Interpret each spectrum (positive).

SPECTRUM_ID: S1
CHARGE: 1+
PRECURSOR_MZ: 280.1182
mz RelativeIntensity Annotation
119.086 1
124.076 2
160.075 4 C10H10NO+
161.083 1
174.091 6 C11H12NO+
176.107 2
188.071 4
188.107 2
189.078 8
190.086 2
192.065 3
192.102 2
194.103 6
194.154 2
202.086 7 C12H12NO2+ (C2H6O3 lost)
206.082 2
216.066 7 C12H10NO3+ (C2H8O2 lost)
216.102 5 C13H14NO2+ (CH2O2 + H2O lost)
218.081 2
218.118 2
220.097 5 C12H14NO3+ (C2H4O2 lost)
220.133 1
230.081 5 C13H12NO3+ (CH6O2 lost)
234.076 2
234.112 6 C13H16NO3+ (CH2O2 lost)
234.150 2
235.144 1
244.061 2
244.096 5 C14H14NO3+ (2 H2O lost)
248.092 100 C13H14NO4+ (CH4O lost)
262.071 5
262.108 17 C14H16NO4+ (H2O lost)
262.149 5
262.181 4
263.139 3
280.117 70 C14H18NO5+ precursor
-> The ion is C14H18NO5+. Confidence 1.00. Retention time: 3.0 min.

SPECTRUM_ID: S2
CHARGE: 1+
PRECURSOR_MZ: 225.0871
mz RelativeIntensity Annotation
91.054 1
93.070 1 C7H9+
95.049 1
105.070 1 C8H9+
107.085 1 C8H11+
109.065 2 C7H9O+
119.086 2 C9H11+
121.065 1
133.065 1 C9H9O+ (CH4N2O3 lost)
133.076 3 C8H9N2+ (C2H4O4 lost)
133.101 1
135.080 1 C9H11O+ (CH2N2O3 lost)
137.060 1 C8H9O2+ (C2H4N2O2 lost)
137.096 1 C9H13O+ (CN2O3 lost)
138.091 1
145.076 1
147.056 1 C8H7N2O+ (C2H6O3 lost)
151.075 2 C9H11O2+ (CH2N2O2 lost)
161.071 21 C9H9N2O+ (CH2O2 + H2O lost)
161.094 2
163.032 2
165.065 1
165.091 2
166.087 1
179.082 15 C9H11N2O2+ (CH2O2 lost)
179.106 1
179.118 4
180.089 5 C9H12N2O2+•
180.103 2
181.076 14
189.066 4 C10H9N2O2+ (2 H2O lost)
189.089 1
207.077 29 C10H11N2O3+ (H2O lost)
207.113 15
208.097 2
225.088 100 C10H13N2O4+ precursor
-> C10H13N2O4+; most likely C10H12N2O4 as [M+H]+. No structure assigned. Confidence 0.93. Retention time: 3.1 min.

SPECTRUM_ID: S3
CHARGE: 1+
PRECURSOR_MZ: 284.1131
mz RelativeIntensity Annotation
98.096 14 C6H12N+
105.070 3
107.086 15 C8H11+
131.085 3
133.065 4 C9H9O+
135.080 3
136.076 2
149.096 2
151.076 9 C9H11O2+
163.076 2
164.107 2
175.075 3
176.106 3
177.090 4
178.086 3
192.102 22 C11H14NO2+ (C2H4O4 lost)
194.118 2
206.081 4
206.118 2
220.062 3
220.097 10 C12H14NO3+ (CH2O2 + H2O lost)
221.080 4
224.091 3
224.164 4
238.107 23 C12H16NO4+ (CH2O2 lost)
248.056 3
248.091 4 C13H14NO4+ (2 H2O lost)
248.129 3
249.075 2
266.068 5
266.102 100 C13H16NO5+ (H2O lost)
266.139 4
266.175 4
267.083 4
267.134 3
284.113 37 C13H18NO6+ precursor
-> C13H18NO6+; most likely C13H17NO6 as [M+H]+. No structure assigned. Confidence 0.94. Retention time: 3.2 min.

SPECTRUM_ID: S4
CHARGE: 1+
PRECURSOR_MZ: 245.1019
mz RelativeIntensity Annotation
79.054 4
81.070 6 C6H9+
83.049 8 C5H7O+
83.086 46 C6H11+
86.097 5
93.070 7 C7H9+
95.049 5 C6H7O+
95.086 6 C7H11+
97.065 55 C6H9O+
99.044 4 C5H7O2+
107.085 43 C8H11+
109.065 34 C7H9O+
111.080 10 C7H11O+
119.085 4 C9H11+
121.065 6 C8H9O+
123.080 4
125.060 6 C7H9O2+
125.096 91 C8H13O+
135.080 9 C9H11O+
137.096 6 C9H13O+
139.075 6 C8H11O2+
141.055 100 C7H9O3+
149.060 7 C9H9O2+ (C2H8O4 lost)
153.055 4
153.091 20 C9H13O2+ (C2H4O4 lost)
158.096 6
163.075 16 C10H11O2+ (CH6O4 lost)
167.070 7 C9H11O3+ (C2H6O3 lost)
171.101 6 C9H15O3+ (C2H2O3 lost)
181.086 20 C10H13O3+ (CH2O2 + H2O lost)
185.107 4
199.096 87 C10H15O4+ (CH2O2 lost)
200.143 6
209.081 9 C11H13O4+ (2 H2O lost)
227.080 11
227.116 11
-> The ion is C11H17O6+. Confidence 0.99. Retention time: 3.2 min.

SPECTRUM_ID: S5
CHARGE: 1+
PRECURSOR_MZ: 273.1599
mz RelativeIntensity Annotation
97.065 2
107.086 2
109.065 2
119.086 2
123.080 2
125.060 3
135.080 3
137.060 2
139.076 2
144.012 2
149.060 2
149.096 2
151.076 2
163.075 3
165.090 2
167.070 4
181.086 3
191.071 2
191.106 3
195.065 3
200.107 2
209.080 4
214.087 2
225.102 4 C14H13N2O+ (C2H8O lost)
226.110 37 C14H14N2O+•
227.091 3
227.118 8 C14H15N2O+ (C2H6O lost)
228.101 4 C14H14NO2+ (C2H7N lost)
239.118 2
240.126 43 C15H16N2O+•
245.130 4
255.084 2
255.114 6
255.149 88 C16H19N2O+ (H2O lost)
256.095 2
273.160 100 C16H21N2O2+ precursor
-> The ion is C16H21N2O2+. Confidence 1.00. Retention time: 3.3 min.

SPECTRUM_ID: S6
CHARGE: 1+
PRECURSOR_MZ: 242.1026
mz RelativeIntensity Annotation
93.070 3
105.070 3
107.085 5 C8H11+
109.065 3
111.044 9 C6H7O2+
114.091 4
115.075 4 C6H11O2+
122.060 3
128.070 2
136.076 15 C8H10NO+
137.060 3
138.091 11 C8H12NO+
140.070 4
150.091 4
151.075 3
154.086 6 C8H12NO2+ (C3H4O3 lost)
163.076 7 C10H11O2+ (CH5NO3 lost)
164.070 7 C9H10NO2+ (C2H6O3 lost)
168.065 4 C8H10NO3+ (C3H6O2 lost)
170.071 3
178.085 5
179.070 8 C10H11O3+ (CH5NO2 lost)
179.106 2
180.101 3
182.081 100 C9H12NO3+ (C2H4O2 lost)
196.097 13 C10H14NO3+ (CH2O2 lost)
196.170 8
200.091 3
206.080 3
207.064 5
210.076 5 C10H12NO4+ (CH4O lost)
224.092 28 C11H14NO4+ (H2O lost)
224.128 5
224.162 3
225.087 4
242.100 41 C11H16NO5+ precursor
-> C11H16NO5+; most likely C11H15NO5 as [M+H]+. No structure assigned. Confidence 0.90. Retention time: 3.3 min.

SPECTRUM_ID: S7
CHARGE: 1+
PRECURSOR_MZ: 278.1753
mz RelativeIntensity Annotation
81.070 1 C6H9+
85.065 6 C5H9O+
91.054 1 C7H7+
97.065 1 C6H9O+
99.044 2 C5H7O2+
100.076 2 C5H10NO+
105.070 1 C8H9+
109.065 1 C7H9O+
124.076 4 C7H10NO+
133.101 1 C10H13+
136.076 2 C8H10NO+
137.060 2 C8H9O2+
155.070 1 C8H11O3+
164.070 2 C9H10NO2+
176.107 3 C11H14NO+
186.091 2
194.118 30 C11H16NO2+ (C5H8O lost)
197.081 2
214.087 1
214.122 3 C14H16NO+ (C2H8O2 lost)
215.091 2
218.082 1
218.118 2 C13H16NO2+ (C3H8O lost)
220.170 3 C14H22NO+ (C2H2O2 lost)
232.096 3
232.133 3 C14H18NO2+ (C2H6O lost)
232.169 2 C15H22NO+ (CH2O2 lost)
234.149 2 C14H20NO2+ (C2H4O lost)
242.117 2
243.086 2
246.112 9
260.092 12
260.128 11
260.165 4 C16H22NO2+ (H2O lost)
261.125 2
278.175 100 C16H24NO3+ precursor
-> The ion is C16H24NO3+. Confidence 0.91. Retention time: 3.4 min.

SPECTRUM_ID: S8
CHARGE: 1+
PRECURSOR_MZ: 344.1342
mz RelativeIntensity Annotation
89.060 36 C4H9O2+
133.086 17 C6H13O3+
137.060 15 C8H9O2+
147.081 15 C10H11O+
161.096 14 C11H13O+
173.096 17 C12H13O+
175.075 18 C11H11O2+
177.091 18 C11H13O2+
189.091 22 C12H13O2+
191.107 15 C12H15O2+
203.070 14 C12H11O3+
217.087 30 C13H13O3+
217.122 14 C14H17O2+
219.102 19 C13H15O3+
221.081 14 C12H13O4+
231.102 14 C14H15O3+
235.097 32 C13H15O4+
245.081 24 C14H13O4+ (CH9NO4 lost)
245.117 28
258.134 18 C12H20NO5+ (C3H2O3 lost)
263.091 57 C14H15O5+ (CH7NO3 lost)
263.127 33
266.103 16 C13H16NO5+ (C2H6O3 lost)
273.113 20
276.145 41
280.120 17
281.102 64 C14H17O6+ (CH5NO2 lost)
291.086 49 C15H15O6+ (2 H2O + NH3 lost)
291.123 58
308.115 19
309.097 100 C15H17O7+ (H2O + NH3 lost)
309.133 69
326.120 33
326.154 15
327.108 62 C15H19O8+ (NH3 lost)
327.143 30
-> The ion is C15H22NO8+. Confidence 0.99. Retention time: 3.4 min.

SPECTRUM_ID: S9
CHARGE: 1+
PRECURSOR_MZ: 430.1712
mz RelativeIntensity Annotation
109.065 15 C7H9O+
199.112 14 C14H15O+
201.091 15 C13H13O2+
215.107 17 C14H15O2+
229.086 13 C14H13O3+
231.101 15 C14H15O3+
241.122 15 C16H17O2+
243.102 18
257.117 14 C16H17O3+
261.112 17 C15H17O4+
269.116 18 C17H17O3+
271.096 17 C16H15O4+
285.112 21 C17H17O4+
287.127 21 C17H19O4+
289.107 25 C16H17O5+
303.123 26 C17H19O5+
313.106 30 C18H17O5+
317.101 24 C17H17O6+
321.133 14 C17H21O6+
331.080 21 C17H15O7+ (C2H13NO3 lost)
331.117 56 C18H19O6+ (CH9NO4 lost)
331.153 17
333.133 14 C18H21O6+ (CH7NO4 lost)
335.112 24 C17H19O7+ (C2H9NO3 lost)
349.091 30 C17H17O8+ (C2H11NO2 lost)
349.128 65 C18H21O7+ (CH7NO3 lost)
359.112 39 C19H19O7+ (H9NO3 lost)
359.150 16
367.099 27
367.140 35 C18H23O8+ (CH5NO2 lost)
377.084 18
377.123 87 C19H21O8+ (2 H2O + NH3 lost)
377.161 17
395.094 27
395.135 100 C19H23O9+ (H2O + NH3 lost)
413.148 33
-> C19H28NO10+; most likely C19H24O10 as [M+NH4]+. No structure assigned. Confidence 0.97. Retention time: 3.5 min.

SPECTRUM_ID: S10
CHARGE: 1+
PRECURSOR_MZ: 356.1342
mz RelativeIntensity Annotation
124.076 30
157.101 19 C12H13+
187.112 20 C13H15O+
189.091 19 C12H13O2+
201.091 26 C13H13O2+
203.108 26 C13H15O2+
215.107 22 C14H15O2+
219.102 20 C13H15O3+
229.087 31 C14H13O3+
229.122 26 C15H17O2+
231.102 22 C14H15O3+
246.114 19
247.097 40 C14H15O4+
257.080 25
257.117 30
274.111 23
275.091 53 C15H15O5+ (CH7NO3 lost)
275.128 54
278.102 33 C14H16NO5+ (C2H6O3 lost)
285.112 24
292.119 46
293.103 51 C15H17O6+ (CH5NO2 lost)
293.139 27
296.112 23 C14H18NO6+ (C2H4O2 lost)
303.087 40 C16H15O6+ (2 H2O + NH3 lost)
303.123 65
310.129 40 C15H20NO6+ (CH2O2 lost)
320.115 54
321.098 100 C16H17O7+ (H2O + NH3 lost)
321.134 83
338.087 28
338.124 89 C16H20NO7+ (H2O lost)
338.161 39
339.108 81 C16H19O8+ (NH3 lost)
339.147 78
356.134 60 C16H22NO8+ precursor
-> The ion is C16H22NO8+. Confidence 0.94. Retention time: 3.5 min.

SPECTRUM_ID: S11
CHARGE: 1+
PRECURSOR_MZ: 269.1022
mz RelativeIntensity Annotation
83.049 6 C5H7O+
95.049 4
105.070 4
107.086 5 C8H11+
109.065 5 C7H9O+
111.044 6 C6H7O2+
119.086 4
121.065 4 C8H9O+
121.101 4
131.085 3
133.101 7 C10H13+
135.080 5 C9H11O+
135.117 3
137.060 10 C8H9O2+
139.039 4
140.071 5
149.060 4
149.096 11 C10H13O+
153.091 7 C9H13O2+
159.081 7 C11H11O+
161.096 8 C11H13O+
163.075 8 C10H11O2+
177.091 28 C11H13O2+ (C2H4O4 lost)
191.069 5
195.101 18 C11H15O3+ (C2H2O3 lost)
205.086 40 C12H13O3+ (CH2O2 + H2O lost)
205.122 3
206.118 5
209.080 3
223.097 100 C12H15O4+ (CH2O2 lost)
224.128 4
233.080 5
251.092 7 C13H15O5+ (H2O lost)
251.139 4
252.121 7
269.102 48 C13H17O6+ precursor
-> C13H17O6+; most likely C13H16O6 as [M+H]+. No structure assigned. Confidence 0.88. Retention time: 3.6 min.

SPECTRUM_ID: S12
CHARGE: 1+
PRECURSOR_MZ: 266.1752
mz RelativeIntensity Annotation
83.049 4 C5H7O+
84.081 2 C5H10N+
95.086 1 C7H11+
105.070 1 C8H9+
112.075 1 C6H10NO+
124.076 1 C7H10NO+
126.128 1 C8H16N+
140.143 6 C9H18N+
161.097 1 C11H13O+
164.107 1 C10H14NO+
174.091 1
176.071 1
176.107 1 C11H14NO+ (C4H10O2 lost)
188.143 3 C13H18N+ (C2H6O3 lost)
192.102 1 C11H14NO2+ (C4H10O lost)
202.086 1
204.103 1 C12H14NO2+ (C3H10O lost)
204.139 1 C13H18NO+ (C2H6O2 lost)
204.175 1 C14H22N+ (CH2O3 lost)
206.081 1
206.117 1 C12H16NO2+ (C3H8O lost)
206.154 2 C13H20NO+ (C2H4O2 lost)
208.133 2 C12H18NO2+ (C3H6O lost)
220.097 2
220.134 2
220.170 6 C14H22NO+ (CH2O2 lost)
221.078 1
222.185 12 C14H24NO+ (CO2 lost)
230.082 1
230.118 1
234.112 3
234.149 3 C14H20NO2+ (CH4O lost)
248.092 3
248.129 5
248.165 5 C15H22NO2+ (H2O lost)
266.176 100 C15H24NO3+ precursor
-> Tentative composition C15H24NO3+. Confidence 0.88. Retention time: 3.7 min.

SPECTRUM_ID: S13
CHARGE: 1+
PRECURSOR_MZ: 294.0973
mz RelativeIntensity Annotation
124.076 27 C7H10NO+
138.091 3
148.075 3
164.107 3
165.115 5
166.086 6 C9H12NO2+
176.107 3
180.102 8 C10H14NO2+
188.106 3
190.086 5 C11H12NO2+
202.085 3
204.102 7 C12H14NO2+ (C2H2O4 lost)
206.081 4
208.097 36 C11H14NO3+ (C3H2O3 lost)
216.102 7 C13H14NO2+ (CH2O4 lost)
220.097 3
230.081 7 C13H12NO3+ (CH2O2 + H2O lost)
230.117 6
232.097 7 C13H14NO3+ (CH2O3 lost)
232.132 3
234.076 3
234.111 4
234.148 3
248.091 6 C13H14NO4+ (CH2O2 lost)
248.128 7
249.128 5
250.107 5 C13H16NO4+ (CO2 lost)
250.144 8
258.111 5
262.107 6
276.087 100 C14H14NO5+ (H2O lost)
276.123 20
276.160 5
276.196 6
277.155 3
294.098 18 C14H16NO6+ precursor
-> C14H16NO6+; most likely C14H15NO6 as [M+H]+. No structure assigned. Confidence 0.71. Retention time: 3.7 min.

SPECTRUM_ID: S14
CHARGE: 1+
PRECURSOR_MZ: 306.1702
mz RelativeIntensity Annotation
86.060 1 C4H8NO+
96.081 10 C6H10N+
119.085 2 C9H11+
143.086 1 C11H11+
145.065 1 C10H9O+
173.060 2 C11H9O2+
177.091 2 C11H13O2+
179.106 1 C11H15O2+
183.065 1 C9H11O4+
191.070 1 C11H11O3+
193.086 1 C11H13O3+
200.143 1 C14H18N+
205.086 3 C12H13O3+
207.101 1 C12H15O3+ (C5H9NO lost)
214.086 3
225.112 1 C12H17O4+ (C5H7N lost)
228.105 1
228.138 6 C15H18NO+ (C2H6O3 lost)
235.097 1 C13H15O4+ (C4H9N lost)
253.107 4
256.134 10 C16H18NO2+ (CH6O2 lost)
260.128 1 C15H18NO3+ (C2H6O lost)
260.165 5 C16H22NO2+ (CH2O2 lost)
262.182 1
270.150 1 C17H20NO2+ (2 H2O lost)
271.117 3
273.137 1
274.034 1
274.113 1
274.144 18 C16H20NO3+ (CH4O lost)
288.090 1
288.125 2
288.160 16 C17H22NO3+ (H2O lost)
288.195 1
289.125 1
306.170 100 C17H24NO4+ precursor
-> C17H24NO4+; most likely C17H23NO4 as [M+H]+. No structure assigned. Confidence 0.89. Retention time: 3.7 min.

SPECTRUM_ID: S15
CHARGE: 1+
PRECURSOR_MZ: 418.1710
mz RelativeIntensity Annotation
109.065 27 C7H9O+
124.076 21
141.091 34 C8H13O2+
179.070 23 C10H11O3+
215.107 19 C14H15O2+
217.087 24 C13H13O3+
219.102 20 C13H15O3+
221.081 20 C12H13O4+
231.101 32
245.118 20 C15H17O3+
259.097 24 C15H15O4+
263.092 23
273.112 28 C16H17O4+
277.108 40 C15H17O5+
291.086 25 C15H15O6+
291.123 31 C16H19O5+
301.107 43 C17H17O5+
305.102 30 C16H17O6+
309.097 25 C15H17O7+
309.133 26 C16H21O6+
319.117 77 C17H19O6+ (CH9NO4 lost)
323.113 38 C16H19O7+ (C2H9NO3 lost)
337.091 36 C16H17O8+ (C2H11NO2 lost)
337.128 89 C17H21O7+ (CH7NO3 lost)
347.112 59 C18H19O7+ (H9NO3 lost)
347.149 26
355.101 24
355.138 35 C17H23O8+ (CH5NO2 lost)
365.086 25
365.123 100 C18H21O8+ (2 H2O + NH3 lost)
365.161 25
383.095 21
383.134 94 C18H23O9+ (H2O + NH3 lost)
400.147 25
401.142 31
418.175 35 C18H28NO10+ precursor
-> The ion is C18H28NO10+. Confidence 1.00. Retention time: 3.7 min.

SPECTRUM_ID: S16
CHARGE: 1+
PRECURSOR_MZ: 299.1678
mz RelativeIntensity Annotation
79.054 9 C6H7+
81.070 12 C6H9+
87.044 9 C4H7O2+
91.054 8 C7H7+
93.070 11 C7H9+
95.086 10 C7H11+
97.011 25 C5H5S+
105.070 10 C8H9+
107.086 11 C8H11+
109.101 14 C8H13+
111.026 27 C6H7S+
113.042 16 C6H9S+
117.070 10 C9H9+
119.086 10 C9H11+
121.101 9 C9H13+
131.086 14 C10H11+
133.101 12 C10H13+
141.037 31 C7H9OS+
145.101 18 C11H13+
147.117 8 C11H15+
157.032 28 C7H9O2S+
159.048 16 C7H11O2S+
159.117 8 C12H15+
187.148 22 C14H19+
201.164 15 C15H21+ (CH6O3S lost)
217.086 9
221.136 15
227.110 15 C12H19O2S+ (C4H8O lost)
235.096 13
235.152 15 C15H23S+ (CH2O2 + H2O lost)
263.091 9
263.149 14
281.102 9
281.158 47 C16H25O2S+ (H2O lost)
282.133 12
299.169 100 C16H27O3S+ precursor
-> Precursor ion composition C16H27O3S+; no structure assigned. Retention time: 3.7 min.

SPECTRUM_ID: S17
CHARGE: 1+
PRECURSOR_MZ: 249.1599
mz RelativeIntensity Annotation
105.070 1
119.085 1
131.086 1
133.101 1
143.086 1
145.101 1
147.081 1
148.076 1
154.037 2
157.101 1
159.117 1
161.096 2 C11H13O+ (C3H8N2O lost)
162.091 1
163.087 2
175.075 1
175.112 1
185.096 1
186.091 1
188.131 5
189.088 1
203.070 1
203.107 2
203.122 1
203.155 6 C13H19N2+ (CH2O2 lost)
204.102 2
205.170 2 C13H21N2+ (CO2 lost)
207.113 1
213.031 1
216.126 3
217.097 2
231.041 1
231.076 2
231.119 4
231.149 50 C14H19N2O+ (H2O lost)
232.096 2
249.161 100 C14H21N2O2+ precursor
-> The ion is C14H21N2O2+. Confidence 0.97. Retention time: 3.7 min.

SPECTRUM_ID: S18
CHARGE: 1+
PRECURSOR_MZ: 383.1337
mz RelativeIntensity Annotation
145.102 25 C11H13+
157.101 28 C12H13+
161.096 24 C11H13O+
173.095 28 C12H13O+
189.091 24 C12H13O2+
201.091 29 C13H13O2+
203.107 28 C13H15O2+
213.091 32 C14H13O2+
215.107 37 C14H15O2+
217.084 26
227.107 38 C15H15O2+
229.122 28 C15H17O2+
231.101 44 C14H15O3+
241.087 32 C15H13O3+
241.122 24 C16H17O2+
245.116 28
255.102 42 C16H15O3+
257.118 39 C16H17O3+
259.096 38 C15H15O4+
273.112 63 C16H17O4+
283.129 25
291.124 37 C16H19O5+ (C2H4O4 lost)
301.107 65 C17H17O5+ (CH6O4 lost)
301.143 44
305.103 26 C16H17O6+ (C2H6O3 lost)
319.119 85 C17H19O6+ (CH2O2 + H2O lost)
329.101 29 C18H17O6+ (3 H2O lost)
329.139 34
337.131 44
347.114 73 C18H19O7+ (2 H2O lost)
347.151 35
348.110 29
365.124 100 C18H21O8+ (H2O lost)
366.115 29
366.164 27
383.135 77 C18H23O9+ precursor
-> The ion is C18H23O9+. Confidence 1.00. Retention time: 3.8 min.

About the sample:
Source given for the study: environmental samples
MS platform: Q Exactive
Material: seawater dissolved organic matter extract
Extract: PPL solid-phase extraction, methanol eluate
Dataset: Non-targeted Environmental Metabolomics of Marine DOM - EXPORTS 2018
